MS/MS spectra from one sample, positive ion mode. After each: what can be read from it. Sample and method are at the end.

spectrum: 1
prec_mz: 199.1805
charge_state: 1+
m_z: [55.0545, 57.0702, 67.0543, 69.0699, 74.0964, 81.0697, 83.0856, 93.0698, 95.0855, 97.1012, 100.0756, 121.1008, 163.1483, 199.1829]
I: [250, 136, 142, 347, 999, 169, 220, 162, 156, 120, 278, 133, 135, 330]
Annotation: C11H23N2O+; most likely C11H22N2O as [M+H]+. No structure assigned. Estimated probability 0.93. RT 2.3 min.
Candidates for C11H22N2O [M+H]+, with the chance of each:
- 3-cyclohexyl-1,1-diethylurea, CCN(CC)C(=O)NC1CCCCC1, p=0.32
- none of these, p=0.68
Peaks:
- 121.1008 = C9H13+ loss of C2H10N2O
- 100.0756 = C5H10NO+ loss of C6H13N
- 97.1012 = C7H13+
- 95.0855 = C7H11+
- 93.0698 = C7H9+
- 83.0856 = C6H11+
- 81.0697 = C6H9+
- 74.0964 = C4H12N+
- 69.0699 = C5H9+
- 67.0543 = C5H7+
- 57.0702 = C4H9+
- 55.0545 = C4H7+

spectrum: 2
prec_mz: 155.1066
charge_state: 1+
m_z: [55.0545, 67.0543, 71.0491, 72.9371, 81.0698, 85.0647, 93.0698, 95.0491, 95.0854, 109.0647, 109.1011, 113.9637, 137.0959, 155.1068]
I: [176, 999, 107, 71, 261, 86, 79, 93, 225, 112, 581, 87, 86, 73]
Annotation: Ion formula C9H15O2+; adduct and structure open. Estimated probability 1.00. RT 2.3 min.
Peaks:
- 155.1068 = C9H15O2+ precursor
- 137.0959 = C9H13O+ loss of H2O
- 109.1011 = C8H13+ loss of CH2O2
- 109.0647 = C7H9O+ loss of C2H6O
- 95.0854 = C7H11+ loss of C2H4O2
- 95.0491 = C6H7O+ loss of C3H8O
- 93.0698 = C7H9+ loss of C2H6O2
- 85.0647 = C5H9O+ loss of C4H6O
- 81.0698 = C6H9+ loss of C3H6O2
- 71.0491 = C4H7O+ loss of C5H8O
- 67.0543 = C5H7+ loss of C4H8O2
- 55.0545 = C4H7+

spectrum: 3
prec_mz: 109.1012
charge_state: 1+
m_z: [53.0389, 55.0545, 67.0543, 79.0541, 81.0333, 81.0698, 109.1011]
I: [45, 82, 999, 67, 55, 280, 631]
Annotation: Ion formula C8H13+; adduct and structure open. Estimated probability 1.00. RT 2.3 min.
Peaks:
- 109.1011 = C8H13+ precursor
- 81.0698 = C6H9+ loss of C2H4
- 79.0541 = C6H7+ loss of C2H6
- 67.0543 = C5H7+ loss of C3H6
- 55.0545 = C4H7+ loss of C4H6
- 53.0389 = C4H5+ loss of C4H8

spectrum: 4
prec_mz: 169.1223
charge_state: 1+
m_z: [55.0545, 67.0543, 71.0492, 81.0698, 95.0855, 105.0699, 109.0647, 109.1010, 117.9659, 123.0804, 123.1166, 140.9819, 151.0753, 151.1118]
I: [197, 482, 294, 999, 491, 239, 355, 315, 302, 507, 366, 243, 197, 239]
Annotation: Ion formula C10H17O2+; adduct and structure open. Estimated probability 1.00. RT 2.3 min.
Peaks:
- 151.1118 = C10H15O+ loss of H2O
- 123.1166 = C9H15+ loss of CH2O2
- 123.0804 = C8H11O+ loss of C2H6O
- 109.1010 = C8H13+ loss of C2H4O2
- 109.0647 = C7H9O+ loss of C3H8O
- 105.0699 = C8H9+ loss of C2H8O2
- 95.0855 = C7H11+ loss of C3H6O2
- 81.0698 = C6H9+ loss of C4H8O2
- 71.0492 = C4H7O+ loss of C6H10O
- 67.0543 = C5H7+
- 55.0545 = C4H7+

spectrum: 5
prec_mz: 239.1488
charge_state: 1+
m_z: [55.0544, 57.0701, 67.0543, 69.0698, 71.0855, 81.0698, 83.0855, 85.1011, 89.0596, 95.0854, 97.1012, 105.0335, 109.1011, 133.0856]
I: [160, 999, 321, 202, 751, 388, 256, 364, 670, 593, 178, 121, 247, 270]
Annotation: Ion formula C10H23O6+; adduct and structure open. Estimated probability 0.98. RT 2.3 min.
Candidates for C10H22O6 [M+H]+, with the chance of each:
- pentaethylene glycol, OCCOCCOCCOCCOCCO, p=0.30
- none of these, p=0.70
Peaks:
- 133.0856 = C6H13O3+
- 109.1011 = C8H13+
- 105.0335 = C7H5O+
- 97.1012 = C7H13+
- 95.0854 = C7H11+
- 89.0596 = C4H9O2+
- 85.1011 = C6H13+
- 83.0855 = C6H11+
- 81.0698 = C6H9+
- 71.0855 = C5H11+
- 69.0698 = C5H9+
- 67.0543 = C5H7+
- 57.0701 = C4H9+
- 55.0544 = C4H7+

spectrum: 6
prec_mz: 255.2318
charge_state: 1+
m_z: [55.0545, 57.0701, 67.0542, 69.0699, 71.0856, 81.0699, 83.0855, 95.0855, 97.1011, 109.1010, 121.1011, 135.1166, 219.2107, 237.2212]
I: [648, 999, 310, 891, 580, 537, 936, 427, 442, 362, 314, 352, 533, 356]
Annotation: Ion formula C16H31O2+; adduct and structure open. Estimated probability 1.00. RT 2.3 min.
Peaks:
- 237.2212 = C16H29O+ loss of H2O
- 219.2107 = C16H27+ loss of 2 H2O
- 135.1166 = C10H15+
- 121.1011 = C9H13+
- 109.1010 = C8H13+
- 97.1011 = C7H13+
- 95.0855 = C7H11+
- 83.0855 = C6H11+
- 81.0699 = C6H9+
- 71.0856 = C5H11+
- 69.0699 = C5H9+
- 67.0542 = C5H7+
- 57.0701 = C4H9+
- 55.0545 = C4H7+

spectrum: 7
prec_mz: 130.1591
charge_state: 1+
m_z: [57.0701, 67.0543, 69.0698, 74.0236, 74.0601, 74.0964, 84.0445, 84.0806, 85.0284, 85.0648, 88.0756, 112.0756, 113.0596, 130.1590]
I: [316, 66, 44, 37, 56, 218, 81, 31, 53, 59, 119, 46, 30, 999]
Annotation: Ion formula C8H20N+; adduct and structure open. Likely class: Organonitrogen compounds. Estimated probability 0.99. RT 2.3 min.
Peaks:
- 130.1590 = C8H20N+ precursor
- 74.0964 = C4H12N+ loss of C4H8
- 69.0698 = C5H9+ loss of C3H11N
- 57.0701 = C4H9+ loss of C4H11N

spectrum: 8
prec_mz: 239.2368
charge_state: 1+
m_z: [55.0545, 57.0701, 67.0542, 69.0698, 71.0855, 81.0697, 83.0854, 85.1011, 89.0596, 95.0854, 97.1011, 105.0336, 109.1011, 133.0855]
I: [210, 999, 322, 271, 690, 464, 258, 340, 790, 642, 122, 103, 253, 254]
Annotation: Ion formula C16H31O+; adduct and structure open. Estimated probability 1.00. RT 2.3 min.
Peaks:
- 109.1011 = C8H13+
- 97.1011 = C7H13+
- 95.0854 = C7H11+
- 85.1011 = C6H13+
- 83.0854 = C6H11+
- 81.0697 = C6H9+
- 71.0855 = C5H11+
- 69.0698 = C5H9+
- 67.0542 = C5H7+
- 57.0701 = C4H9+
- 55.0545 = C4H7+

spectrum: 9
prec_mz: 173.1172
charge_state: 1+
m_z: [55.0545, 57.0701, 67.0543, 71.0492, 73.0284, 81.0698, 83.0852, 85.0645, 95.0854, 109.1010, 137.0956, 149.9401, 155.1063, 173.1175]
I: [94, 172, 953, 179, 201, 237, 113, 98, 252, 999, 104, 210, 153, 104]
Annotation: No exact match. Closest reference: FA 9:2 ([M+H]+ 155.1067), shifted by +18.0106 (+H2O). That gives C9H17O3+. The scaffold is a hypothesis. RT 2.3 min.
Peaks:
- 173.1175 = C9H17O3+ precursor
- 155.1063 = C9H15O2+ loss of H2O
- 137.0956 = C9H13O+ loss of 2 H2O
- 109.1010 = C8H13+ loss of CH2O2 + H2O
- 95.0854 = C7H11+ loss of C2H6O3
- 85.0645 = C5H9O+ loss of C4H8O2
- 83.0852 = C6H11+ loss of C3H6O3
- 81.0698 = C6H9+ loss of C3H8O3
- 71.0492 = C4H7O+
- 67.0543 = C5H7+
- 57.0701 = C4H9+
- 55.0545 = C4H7+

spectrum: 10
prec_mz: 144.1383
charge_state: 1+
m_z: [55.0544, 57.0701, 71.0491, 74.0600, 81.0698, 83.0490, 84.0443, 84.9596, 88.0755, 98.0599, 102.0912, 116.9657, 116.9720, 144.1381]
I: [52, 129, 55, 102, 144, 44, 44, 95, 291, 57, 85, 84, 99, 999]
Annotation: C8H18NO+; most likely C8H17NO as [M+H]+. No structure assigned. Estimated probability 0.97. RT 2.4 min.
Candidates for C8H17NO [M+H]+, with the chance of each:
- Octanamide, CCCCCCCC(N)=O, p=0.39
- 6-methylheptanamide, CC(C)CCCCC(N)=O, p=0.03
- none of these, p=0.58
Peaks:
- 144.1381 = C8H18NO+ precursor
- 102.0912 = C5H12NO+ loss of C3H6
- 88.0755 = C4H10NO+ loss of C4H8
- 81.0698 = C6H9+ loss of C2H9NO
- 74.0600 = C3H8NO+ loss of C5H10
- 71.0491 = C4H7O+ loss of C4H11N
- 57.0701 = C4H9+ loss of C4H9NO
- 55.0544 = C4H7+ loss of C4H11NO

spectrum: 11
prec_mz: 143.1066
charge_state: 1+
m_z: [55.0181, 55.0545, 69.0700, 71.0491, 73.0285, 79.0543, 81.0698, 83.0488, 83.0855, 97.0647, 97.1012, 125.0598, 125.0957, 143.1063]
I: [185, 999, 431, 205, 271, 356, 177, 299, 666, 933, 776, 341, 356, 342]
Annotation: C8H15O2+; most likely C8H14O2 as [M+H]+. No structure assigned. Estimated probability 0.78. RT 2.4 min.
Peaks:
- 143.1063 = C8H15O2+ precursor
- 125.0957 = C8H13O+ loss of H2O
- 97.1012 = C7H13+ loss of CH2O2
- 97.0647 = C6H9O+ loss of C2H6O
- 83.0855 = C6H11+ loss of C2H4O2
- 83.0488 = C5H7O+ loss of C3H8O
- 81.0698 = C6H9+ loss of C2H6O2
- 79.0543 = C6H7+ loss of C2H8O2
- 73.0285 = C3H5O2+ loss of C5H10
- 71.0491 = C4H7O+ loss of C4H8O
- 69.0700 = C5H9+ loss of C3H6O2
- 55.0545 = C4H7+ loss of C4H8O2
- 55.0181 = C3H3O+ loss of C5H12O

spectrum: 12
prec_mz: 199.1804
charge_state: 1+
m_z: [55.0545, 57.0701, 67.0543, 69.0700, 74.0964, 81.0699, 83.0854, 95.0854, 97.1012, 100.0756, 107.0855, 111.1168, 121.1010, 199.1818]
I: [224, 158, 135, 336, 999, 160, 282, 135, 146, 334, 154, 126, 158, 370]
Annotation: C11H23N2O+; most likely C11H22N2O as [M+H]+. No structure assigned. Estimated probability 0.94. RT 2.4 min.
Candidates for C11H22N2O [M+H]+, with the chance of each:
- 3-cyclohexyl-1,1-diethylurea, CCN(CC)C(=O)NC1CCCCC1, p=0.32
- none of these, p=0.68
Peaks:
- 199.1818 = C11H23N2O+ precursor
- 121.1010 = C9H13+ loss of C2H10N2O
- 111.1168 = C8H15+ loss of C3H8N2O
- 107.0855 = C8H11+ loss of C3H12N2O
- 100.0756 = C5H10NO+ loss of C6H13N
- 97.1012 = C7H13+
- 95.0854 = C7H11+
- 83.0854 = C6H11+
- 81.0699 = C6H9+
- 74.0964 = C4H12N+
- 69.0700 = C5H9+
- 67.0543 = C5H7+
- 57.0701 = C4H9+
- 55.0545 = C4H7+

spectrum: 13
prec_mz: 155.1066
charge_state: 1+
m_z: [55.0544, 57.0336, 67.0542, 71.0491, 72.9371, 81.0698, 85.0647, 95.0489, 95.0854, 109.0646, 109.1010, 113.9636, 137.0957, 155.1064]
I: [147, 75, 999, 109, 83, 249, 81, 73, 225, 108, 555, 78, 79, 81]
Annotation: Ion formula C9H15O2+; adduct and structure open. Estimated probability 1.00. RT 2.4 min.
Peaks:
- 155.1064 = C9H15O2+ precursor
- 137.0957 = C9H13O+ loss of H2O
- 109.1010 = C8H13+ loss of CH2O2
- 109.0646 = C7H9O+ loss of C2H6O
- 95.0854 = C7H11+ loss of C2H4O2
- 95.0489 = C6H7O+ loss of C3H8O
- 85.0647 = C5H9O+ loss of C4H6O
- 81.0698 = C6H9+ loss of C3H6O2
- 71.0491 = C4H7O+ loss of C5H8O
- 67.0542 = C5H7+ loss of C4H8O2
- 57.0336 = C3H5O+ loss of C6H10O
- 55.0544 = C4H7+

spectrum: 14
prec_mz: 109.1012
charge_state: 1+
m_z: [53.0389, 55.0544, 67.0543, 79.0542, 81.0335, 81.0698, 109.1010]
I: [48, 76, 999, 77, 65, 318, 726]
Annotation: Ion formula C8H13+; adduct and structure open. Estimated probability 1.00. RT 2.4 min.
Peaks:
- 109.1010 = C8H13+ precursor
- 81.0698 = C6H9+ loss of C2H4
- 79.0542 = C6H7+ loss of C2H6
- 67.0543 = C5H7+ loss of C3H6
- 55.0544 = C4H7+ loss of C4H6
- 53.0389 = C4H5+ loss of C4H8

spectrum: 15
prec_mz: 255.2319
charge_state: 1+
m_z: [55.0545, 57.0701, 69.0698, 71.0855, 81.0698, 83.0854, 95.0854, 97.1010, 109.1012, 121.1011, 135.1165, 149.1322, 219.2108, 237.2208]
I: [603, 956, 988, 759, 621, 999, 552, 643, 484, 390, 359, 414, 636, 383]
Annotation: Ion formula C16H31O2+; adduct and structure open. Estimated probability 1.00. RT 2.4 min.
Peaks:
- 237.2208 = C16H29O+ loss of H2O
- 219.2108 = C16H27+ loss of 2 H2O
- 135.1165 = C10H15+
- 121.1011 = C9H13+
- 109.1012 = C8H13+
- 97.1010 = C7H13+
- 95.0854 = C7H11+
- 83.0854 = C6H11+
- 81.0698 = C6H9+
- 71.0855 = C5H11+
- 69.0698 = C5H9+
- 57.0701 = C4H9+
- 55.0545 = C4H7+

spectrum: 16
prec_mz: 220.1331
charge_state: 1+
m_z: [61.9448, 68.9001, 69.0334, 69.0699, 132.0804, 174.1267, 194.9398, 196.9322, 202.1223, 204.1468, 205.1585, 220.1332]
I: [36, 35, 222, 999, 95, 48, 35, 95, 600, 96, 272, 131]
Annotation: Ion formula C13H18NO2+; adduct and structure open. Estimated probability 0.90. RT 2.4 min.
Peaks:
- 220.1332 = C13H18NO2+ precursor
- 202.1223 = C13H16NO+ loss of H2O
- 174.1267 = C12H16N+ loss of CH2O2
- 132.0804 = C9H10N+ loss of C4H8O2
- 69.0699 = C5H9+
- 69.0334 = C4H5O+

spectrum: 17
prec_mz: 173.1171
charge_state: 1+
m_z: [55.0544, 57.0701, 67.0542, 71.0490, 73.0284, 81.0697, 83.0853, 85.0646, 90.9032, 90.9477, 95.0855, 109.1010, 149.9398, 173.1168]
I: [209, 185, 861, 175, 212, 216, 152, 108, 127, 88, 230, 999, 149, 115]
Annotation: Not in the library, but it fragments like FA 9:2 offset by +18.0106 = +H2O. That gives C9H17O3+. The formula is firmer than the structure. RT 2.5 min.
Peaks:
- 173.1168 = C9H17O3+ precursor
- 109.1010 = C8H13+ loss of CH2O2 + H2O
- 95.0855 = C7H11+ loss of C2H6O3
- 85.0646 = C5H9O+ loss of C4H8O2
- 83.0853 = C6H11+ loss of C3H6O3
- 81.0697 = C6H9+ loss of C3H8O3
- 71.0490 = C4H7O+
- 67.0542 = C5H7+
- 57.0701 = C4H9+
- 55.0544 = C4H7+

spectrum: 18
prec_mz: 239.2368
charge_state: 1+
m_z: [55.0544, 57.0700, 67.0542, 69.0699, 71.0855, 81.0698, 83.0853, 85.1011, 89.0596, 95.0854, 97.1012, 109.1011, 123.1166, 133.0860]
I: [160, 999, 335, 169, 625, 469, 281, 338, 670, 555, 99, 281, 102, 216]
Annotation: Ion formula C16H31O+; adduct and structure open. Estimated probability 1.00. RT 2.5 min.
Peaks:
- 123.1166 = C9H15+
- 109.1011 = C8H13+
- 97.1012 = C7H13+
- 95.0854 = C7H11+
- 85.1011 = C6H13+
- 83.0853 = C6H11+
- 81.0698 = C6H9+
- 71.0855 = C5H11+
- 69.0699 = C5H9+
- 67.0542 = C5H7+
- 57.0700 = C4H9+
- 55.0544 = C4H7+

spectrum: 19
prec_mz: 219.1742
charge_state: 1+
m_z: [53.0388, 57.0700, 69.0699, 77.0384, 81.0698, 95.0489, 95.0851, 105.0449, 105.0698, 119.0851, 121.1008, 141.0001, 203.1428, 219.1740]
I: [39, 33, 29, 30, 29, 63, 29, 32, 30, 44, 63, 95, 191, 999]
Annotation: Ion formula C15H23O+; adduct and structure open. Estimated probability 1.00. RT 2.5 min.
Candidates, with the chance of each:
- 3,5-Di-tert-butyl-4-hydroxybenzyl alcohol, CC(C)(C)c1cc(CO)cc(C(C)(C)C)c1O as [M+H-H2O]+, p=0.19
- Muurolladie-3-One, CC1=CC2C(CC1=O)C(C)=CCC2C(C)C as [M+H]+, p=0.04
- none of these, p=0.77
Peaks:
- 219.1740 = C15H23O+ precursor
- 203.1428 = C14H19O+ loss of CH4
- 121.1008 = C9H13+ loss of C6H10O
- 119.0851 = C9H11+
- 105.0698 = C8H9+
- 95.0851 = C7H11+
- 95.0489 = C6H7O+
- 81.0698 = C6H9+
- 77.0384 = C6H5+
- 69.0699 = C5H9+
- 57.0700 = C4H9+
- 53.0388 = C4H5+

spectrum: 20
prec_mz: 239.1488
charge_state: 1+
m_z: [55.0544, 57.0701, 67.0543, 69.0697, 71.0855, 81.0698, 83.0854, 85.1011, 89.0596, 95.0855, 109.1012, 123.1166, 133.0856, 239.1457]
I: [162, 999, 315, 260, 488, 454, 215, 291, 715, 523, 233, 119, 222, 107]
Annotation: Ion formula C10H23O6+; adduct and structure open. Estimated probability 0.98. RT 2.5 min.
Candidates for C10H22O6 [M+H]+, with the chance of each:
- pentaethylene glycol, OCCOCCOCCOCCOCCO, p=0.30
- none of these, p=0.70
Peaks:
- 133.0856 = C6H13O3+
- 123.1166 = C9H15+
- 109.1012 = C8H13+
- 95.0855 = C7H11+
- 89.0596 = C4H9O2+
- 85.1011 = C6H13+
- 83.0854 = C6H11+
- 81.0698 = C6H9+
- 71.0855 = C5H11+
- 69.0697 = C5H9+
- 67.0543 = C5H7+
- 57.0701 = C4H9+
- 55.0544 = C4H7+

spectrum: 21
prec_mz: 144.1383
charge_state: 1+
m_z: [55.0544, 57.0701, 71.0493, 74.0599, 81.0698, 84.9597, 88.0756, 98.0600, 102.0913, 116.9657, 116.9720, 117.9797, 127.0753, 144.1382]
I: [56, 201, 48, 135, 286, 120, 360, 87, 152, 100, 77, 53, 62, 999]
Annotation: C8H18NO+; most likely C8H17NO as [M+H]+. No structure assigned. Estimated probability 0.97. RT 2.5 min.
Candidates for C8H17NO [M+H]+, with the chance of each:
- Octanamide, CCCCCCCC(N)=O, p=0.39
- 6-methylheptanamide, CC(C)CCCCC(N)=O, p=0.03
- none of these, p=0.58
Peaks:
- 144.1382 = C8H18NO+ precursor
- 102.0913 = C5H12NO+ loss of C3H6
- 88.0756 = C4H10NO+ loss of C4H8
- 81.0698 = C6H9+ loss of C2H9NO
- 74.0599 = C3H8NO+ loss of C5H10
- 71.0493 = C4H7O+ loss of C4H11N
- 57.0701 = C4H9+ loss of C4H9NO
- 55.0544 = C4H7+ loss of C4H11NO

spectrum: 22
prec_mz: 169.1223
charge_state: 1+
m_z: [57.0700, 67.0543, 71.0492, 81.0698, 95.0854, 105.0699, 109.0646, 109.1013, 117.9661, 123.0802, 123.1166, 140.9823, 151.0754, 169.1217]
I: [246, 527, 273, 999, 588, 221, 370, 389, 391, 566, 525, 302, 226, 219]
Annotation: Ion formula C10H17O2+; adduct and structure open. Estimated probability 1.00. RT 2.5 min.
Peaks:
- 169.1217 = C10H17O2+ precursor
- 123.1166 = C9H15+ loss of CH2O2
- 123.0802 = C8H11O+ loss of C2H6O
- 109.1013 = C8H13+ loss of C2H4O2
- 109.0646 = C7H9O+ loss of C3H8O
- 105.0699 = C8H9+ loss of C2H8O2
- 95.0854 = C7H11+ loss of C3H6O2
- 81.0698 = C6H9+ loss of C4H8O2
- 71.0492 = C4H7O+ loss of C6H10O
- 67.0543 = C5H7+
- 57.0700 = C4H9+

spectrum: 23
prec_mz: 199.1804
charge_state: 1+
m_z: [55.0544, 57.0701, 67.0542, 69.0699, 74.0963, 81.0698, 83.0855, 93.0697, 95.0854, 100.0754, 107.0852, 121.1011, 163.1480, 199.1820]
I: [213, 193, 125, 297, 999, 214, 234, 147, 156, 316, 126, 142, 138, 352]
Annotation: C11H23N2O+; most likely C11H22N2O as [M+H]+. No structure assigned. Likely class: Organic carbonic acids and derivatives. Estimated probability 0.93. RT 2.5 min.
Candidates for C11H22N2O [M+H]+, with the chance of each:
- 3-cyclohexyl-1,1-diethylurea, CCN(CC)C(=O)NC1CCCCC1, p=0.32
- none of these, p=0.68
Peaks:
- 199.1820 = C11H23N2O+ precursor
- 121.1011 = C9H13+ loss of C2H10N2O
- 107.0852 = C8H11+ loss of C3H12N2O
- 100.0754 = C5H10NO+ loss of C6H13N
- 95.0854 = C7H11+
- 93.0697 = C7H9+
- 83.0855 = C6H11+
- 81.0698 = C6H9+
- 74.0963 = C4H12N+
- 69.0699 = C5H9+
- 67.0542 = C5H7+
- 57.0701 = C4H9+
- 55.0544 = C4H7+

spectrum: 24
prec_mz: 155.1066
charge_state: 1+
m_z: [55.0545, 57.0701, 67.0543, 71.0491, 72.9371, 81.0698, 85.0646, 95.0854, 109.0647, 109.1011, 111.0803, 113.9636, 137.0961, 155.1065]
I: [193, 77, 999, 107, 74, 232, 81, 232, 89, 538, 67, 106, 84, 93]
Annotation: C9H15O2+; most likely C9H14O2 as [M+H]+. No structure assigned. Estimated probability 0.84. RT 2.5 min.
Peaks:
- 155.1065 = C9H15O2+ precursor
- 137.0961 = C9H13O+ loss of H2O
- 111.0803 = C7H11O+ loss of C2H4O
- 109.1011 = C8H13+ loss of CH2O2
- 109.0647 = C7H9O+ loss of C2H6O
- 95.0854 = C7H11+ loss of C2H4O2
- 85.0646 = C5H9O+ loss of C4H6O
- 81.0698 = C6H9+ loss of C3H6O2
- 71.0491 = C4H7O+ loss of C5H8O
- 67.0543 = C5H7+ loss of C4H8O2
- 57.0701 = C4H9+ loss of C5H6O2
- 55.0545 = C4H7+

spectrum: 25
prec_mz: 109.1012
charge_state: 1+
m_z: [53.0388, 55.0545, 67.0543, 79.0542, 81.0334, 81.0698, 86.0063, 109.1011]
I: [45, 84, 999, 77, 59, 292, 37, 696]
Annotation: Ion formula C8H13+; adduct and structure open. Estimated probability 1.00. RT 2.5 min.
Peaks:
- 109.1011 = C8H13+ precursor
- 81.0698 = C6H9+ loss of C2H4
- 79.0542 = C6H7+ loss of C2H6
- 67.0543 = C5H7+ loss of C3H6
- 55.0545 = C4H7+ loss of C4H6
- 53.0388 = C4H5+ loss of C4H8

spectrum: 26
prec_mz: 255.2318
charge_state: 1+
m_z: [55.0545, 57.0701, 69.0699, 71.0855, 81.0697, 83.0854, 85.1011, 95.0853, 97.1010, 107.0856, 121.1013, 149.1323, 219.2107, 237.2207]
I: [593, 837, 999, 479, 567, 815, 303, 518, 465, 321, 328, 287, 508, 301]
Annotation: Ion formula C16H31O2+; adduct and structure open. Likely class: Fatty Acyls. Estimated probability 1.00. RT 2.5 min.
Peaks:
- 237.2207 = C16H29O+ loss of H2O
- 219.2107 = C16H27+ loss of 2 H2O
- 121.1013 = C9H13+
- 107.0856 = C8H11+
- 97.1010 = C7H13+
- 95.0853 = C7H11+
- 85.1011 = C6H13+
- 83.0854 = C6H11+
- 81.0697 = C6H9+
- 71.0855 = C5H11+
- 69.0699 = C5H9+
- 57.0701 = C4H9+
- 55.0545 = C4H7+

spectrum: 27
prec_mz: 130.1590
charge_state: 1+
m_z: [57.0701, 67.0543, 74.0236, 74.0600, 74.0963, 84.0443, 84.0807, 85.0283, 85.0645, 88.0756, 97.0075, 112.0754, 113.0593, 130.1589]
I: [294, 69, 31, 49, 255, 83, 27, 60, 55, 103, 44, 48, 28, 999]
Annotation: Ion formula C8H20N+; adduct and structure open. Estimated probability 1.00. RT 2.5 min.
Peaks:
- 130.1589 = C8H20N+ precursor
- 74.0963 = C4H12N+ loss of C4H8
- 57.0701 = C4H9+ loss of C4H11N

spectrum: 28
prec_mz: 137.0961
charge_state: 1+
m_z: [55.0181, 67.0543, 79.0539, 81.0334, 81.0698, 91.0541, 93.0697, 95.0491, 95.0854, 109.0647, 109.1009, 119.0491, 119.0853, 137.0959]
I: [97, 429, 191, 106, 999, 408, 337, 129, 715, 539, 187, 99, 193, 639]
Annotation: Ion formula C9H13O+; adduct and structure open. Estimated probability 1.00. RT 2.6 min.
Peaks:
- 137.0959 = C9H13O+ precursor
- 119.0853 = C9H11+ loss of H2O
- 109.1009 = C8H13+ loss of CO
- 109.0647 = C7H9O+ loss of C2H4
- 95.0854 = C7H11+ loss of C2H2O
- 95.0491 = C6H7O+ loss of C3H6
- 93.0697 = C7H9+ loss of C2H4O
- 91.0541 = C7H7+ loss of C2H6O
- 81.0698 = C6H9+ loss of C3H4O
- 81.0334 = C5H5O+ loss of C4H8
- 79.0539 = C6H7+ loss of C3H6O
- 67.0543 = C5H7+ loss of C4H6O
- 55.0181 = C3H3O+ loss of C6H10

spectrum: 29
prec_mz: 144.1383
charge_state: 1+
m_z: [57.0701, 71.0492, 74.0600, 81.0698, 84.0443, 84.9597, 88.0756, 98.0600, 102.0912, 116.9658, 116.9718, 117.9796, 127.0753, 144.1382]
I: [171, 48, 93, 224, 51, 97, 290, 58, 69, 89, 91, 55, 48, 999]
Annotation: C8H18NO+; most likely C8H17NO as [M+H]+. No structure assigned. Estimated probability 0.98. RT 2.6 min.
Candidates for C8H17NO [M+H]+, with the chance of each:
- Octanamide, CCCCCCCC(N)=O, p=0.39
- 6-methylheptanamide, CC(C)CCCCC(N)=O, p=0.03
- none of these, p=0.58
Peaks:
- 144.1382 = C8H18NO+ precursor
- 102.0912 = C5H12NO+ loss of C3H6
- 88.0756 = C4H10NO+ loss of C4H8
- 81.0698 = C6H9+ loss of C2H9NO
- 74.0600 = C3H8NO+ loss of C5H10
- 71.0492 = C4H7O+ loss of C4H11N
- 57.0701 = C4H9+ loss of C4H9NO

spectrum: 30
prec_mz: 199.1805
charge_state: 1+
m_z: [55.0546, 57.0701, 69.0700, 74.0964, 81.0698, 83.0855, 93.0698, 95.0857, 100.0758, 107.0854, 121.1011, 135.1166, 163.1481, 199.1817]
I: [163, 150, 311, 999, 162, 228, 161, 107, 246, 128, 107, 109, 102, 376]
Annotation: C11H23N2O+; most likely C11H22N2O as [M+H]+. No structure assigned. Estimated probability 0.93. RT 2.6 min.
Candidates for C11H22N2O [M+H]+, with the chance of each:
- 3-cyclohexyl-1,1-diethylurea, CCN(CC)C(=O)NC1CCCCC1, p=0.32
- none of these, p=0.68
Peaks:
- 199.1817 = C11H23N2O+ precursor
- 135.1166 = C10H15+ loss of CH8N2O
- 121.1011 = C9H13+ loss of C2H10N2O
- 107.0854 = C8H11+ loss of C3H12N2O
- 100.0758 = C5H10NO+ loss of C6H13N
- 95.0857 = C7H11+
- 93.0698 = C7H9+
- 83.0855 = C6H11+
- 81.0698 = C6H9+
- 74.0964 = C4H12N+
- 69.0700 = C5H9+
- 57.0701 = C4H9+
- 55.0546 = C4H7+

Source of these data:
MS platform: Q Exactive
Run type: blank
Study: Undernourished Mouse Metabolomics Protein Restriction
